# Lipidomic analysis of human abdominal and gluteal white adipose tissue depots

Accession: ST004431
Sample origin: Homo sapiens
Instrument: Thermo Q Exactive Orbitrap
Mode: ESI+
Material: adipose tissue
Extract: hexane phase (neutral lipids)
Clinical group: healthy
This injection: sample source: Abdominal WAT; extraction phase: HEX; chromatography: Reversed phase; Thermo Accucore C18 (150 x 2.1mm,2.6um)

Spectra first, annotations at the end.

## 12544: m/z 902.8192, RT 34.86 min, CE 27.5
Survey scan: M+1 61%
x=67.0551 relInt=15 ann=C5H7+,
x=69.0708 relInt=19 ann=C5H9+,
x=81.0707 relInt=23 ann=C6H9+,
x=83.0863 relInt=22 ann=C6H11+,
x=89.0605 relInt=9,
x=95.0862 relInt=24 ann=C7H11+,
x=97.1019 relInt=12 ann=C7H13+,
x=107.0861 relInt=6 ann=C8H11+,
x=109.1017 relInt=17 ann=C8H13+,
x=111.1174 relInt=8 ann=C8H15+,
x=121.1016 relInt=14,
x=123.1172 relInt=6,
x=133.0864 relInt=7,
x=135.1173 relInt=14,
x=149.1329 relInt=8 ann=C11H17+,
x=247.2428 relInt=10 ann=C18H31+,
x=265.2532 relInt=26 ann=C18H33O+,
x=603.5360 relInt=100 ann=C39H71O4+
## 12546: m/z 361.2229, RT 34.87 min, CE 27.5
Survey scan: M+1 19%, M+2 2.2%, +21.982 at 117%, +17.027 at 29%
x=57.0707 relInt=3 ann=C4H9+ (*CCCC),
x=129.0187 relInt=100 ann=C5H5O4+,
x=147.0292 relInt=2,
x=157.0135 relInt=7 ann=C6H5O5+,
x=185.0813 relInt=48 ann=C9H13O4+,
x=189.0761 relInt=4,
x=245.1389 relInt=7
## 12547: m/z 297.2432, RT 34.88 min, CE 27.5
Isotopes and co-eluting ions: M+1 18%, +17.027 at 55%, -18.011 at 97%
x=57.0708 relInt=66 ann=C4H9+,
x=67.0551 relInt=48 ann=C5H7+,
x=69.0707 relInt=41 ann=C5H9+,
x=71.0864 relInt=47 ann=C5H11+,
x=81.0706 relInt=87 ann=C6H9+,
x=83.0863 relInt=38 ann=C6H11+,
x=93.0704 relInt=29 ann=C7H9+,
x=95.0861 relInt=100 ann=C7H11+,
x=107.0862 relInt=45 ann=C8H11+,
x=109.1017 relInt=60 ann=C8H13+,
x=121.1017 relInt=63,
x=123.1172 relInt=29,
x=135.1172 relInt=55,
x=183.1384 relInt=28 ann=C11H19O2+,
x=232.9285 relInt=53,
x=250.9395 relInt=45,
x=261.2217 relInt=30 ann=C18H29O+ (loss of 2 H2O),
x=279.2328 relInt=66 ann=C18H31O2+ (loss of H2O)

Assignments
12544 (902.8192): triacylglycerol; TG 54:3; C57H104O6; [M+NH4]+. Only the total of carbons and double bonds is known.
12546 (361.2229): Neutral formula C18H32O7 ([M+H]+); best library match Tributyl citrate, SMILES O(CCCC)C(=O)C(O)(CC(=O)OCCCC)CC(=O)OCCCC. No standard was run, so an isomer is possible. Class: Organic acids and derivatives > Carboxylic acids and derivatives.
12547 (297.2432): Ion formula C18H33O3+; adduct and structure open. (p = 1.00)
